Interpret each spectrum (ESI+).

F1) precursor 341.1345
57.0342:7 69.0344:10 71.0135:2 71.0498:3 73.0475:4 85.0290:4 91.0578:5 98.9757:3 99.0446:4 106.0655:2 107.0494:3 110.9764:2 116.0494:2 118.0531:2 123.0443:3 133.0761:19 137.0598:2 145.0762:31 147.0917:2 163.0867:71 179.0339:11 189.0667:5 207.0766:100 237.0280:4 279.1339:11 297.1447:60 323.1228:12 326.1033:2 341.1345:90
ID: Ion C15H21N2O7+, likely [M+H]+ of C15H20N2O7; structure open. Estimated probability 0.80. CE 27.5.

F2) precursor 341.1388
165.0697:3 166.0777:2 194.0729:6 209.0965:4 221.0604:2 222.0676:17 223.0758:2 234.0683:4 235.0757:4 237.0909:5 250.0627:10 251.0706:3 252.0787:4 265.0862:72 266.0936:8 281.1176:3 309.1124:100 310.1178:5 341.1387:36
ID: Composition C20H21O5+; not identified further. Estimated probability 0.98. CE 27.5.

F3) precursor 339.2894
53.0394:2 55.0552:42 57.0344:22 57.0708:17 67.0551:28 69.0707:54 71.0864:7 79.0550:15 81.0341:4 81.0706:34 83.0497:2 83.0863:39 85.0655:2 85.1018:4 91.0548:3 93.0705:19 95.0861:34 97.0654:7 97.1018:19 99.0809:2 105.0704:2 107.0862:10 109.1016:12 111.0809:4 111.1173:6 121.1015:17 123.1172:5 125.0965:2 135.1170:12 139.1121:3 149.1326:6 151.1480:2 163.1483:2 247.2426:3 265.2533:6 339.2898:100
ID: Ion C21H39O3+, likely [M+H-H2O]+ of C21H40O4; structure open. Estimated probability 0.98. CE 27.5.

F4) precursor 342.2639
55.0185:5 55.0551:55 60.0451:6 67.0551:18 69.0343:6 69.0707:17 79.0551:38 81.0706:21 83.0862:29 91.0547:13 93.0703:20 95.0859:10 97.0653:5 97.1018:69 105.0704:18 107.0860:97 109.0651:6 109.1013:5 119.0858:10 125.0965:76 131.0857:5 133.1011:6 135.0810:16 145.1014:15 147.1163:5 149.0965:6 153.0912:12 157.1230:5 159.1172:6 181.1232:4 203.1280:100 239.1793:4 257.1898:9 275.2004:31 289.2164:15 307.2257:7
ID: Ion C19H36NO4+, likely [M+NH4]+ of C19H32O4; structure open. Estimated probability 0.95. CE 27.5.

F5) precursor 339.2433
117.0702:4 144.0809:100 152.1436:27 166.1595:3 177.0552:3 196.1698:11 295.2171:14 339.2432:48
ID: Composition C22H31N2O+; not identified further. Likely class: Indoles and derivatives. Estimated probability 0.97. CE 27.5.

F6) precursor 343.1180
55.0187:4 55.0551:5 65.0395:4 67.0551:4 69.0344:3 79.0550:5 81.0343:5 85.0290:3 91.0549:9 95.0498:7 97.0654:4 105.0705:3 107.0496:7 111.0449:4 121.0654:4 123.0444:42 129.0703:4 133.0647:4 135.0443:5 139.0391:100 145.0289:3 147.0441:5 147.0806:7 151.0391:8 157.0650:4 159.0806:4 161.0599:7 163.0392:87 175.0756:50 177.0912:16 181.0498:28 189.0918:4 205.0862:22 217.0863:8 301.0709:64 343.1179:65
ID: Composition C19H19O6+; not identified further. Estimated probability 0.93. CE 27.5.

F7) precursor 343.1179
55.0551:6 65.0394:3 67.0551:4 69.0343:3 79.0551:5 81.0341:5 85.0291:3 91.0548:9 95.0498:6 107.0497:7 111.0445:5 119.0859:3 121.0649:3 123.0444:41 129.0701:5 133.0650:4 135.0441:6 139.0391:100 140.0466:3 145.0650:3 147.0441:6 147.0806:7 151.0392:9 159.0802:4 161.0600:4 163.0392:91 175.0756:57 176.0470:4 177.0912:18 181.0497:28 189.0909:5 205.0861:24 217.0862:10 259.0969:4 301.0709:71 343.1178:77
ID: Composition C19H19O6+; not identified further. Estimated probability 0.93. CE 27.5.

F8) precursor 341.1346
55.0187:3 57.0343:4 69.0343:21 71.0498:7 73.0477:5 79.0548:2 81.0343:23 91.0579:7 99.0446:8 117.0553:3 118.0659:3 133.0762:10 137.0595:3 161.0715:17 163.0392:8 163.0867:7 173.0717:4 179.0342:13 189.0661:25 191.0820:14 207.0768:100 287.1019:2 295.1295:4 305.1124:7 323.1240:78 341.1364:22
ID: Ion C15H21N2O7+, likely [M+H]+ of C15H20N2O7; structure open. Estimated probability 0.95. CE 27.5.

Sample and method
Study organism: Saraca dives
Acquired on: Q Exactive
Title: Reference metabolome of Saraca dives, several tissues, redundant spectra removed
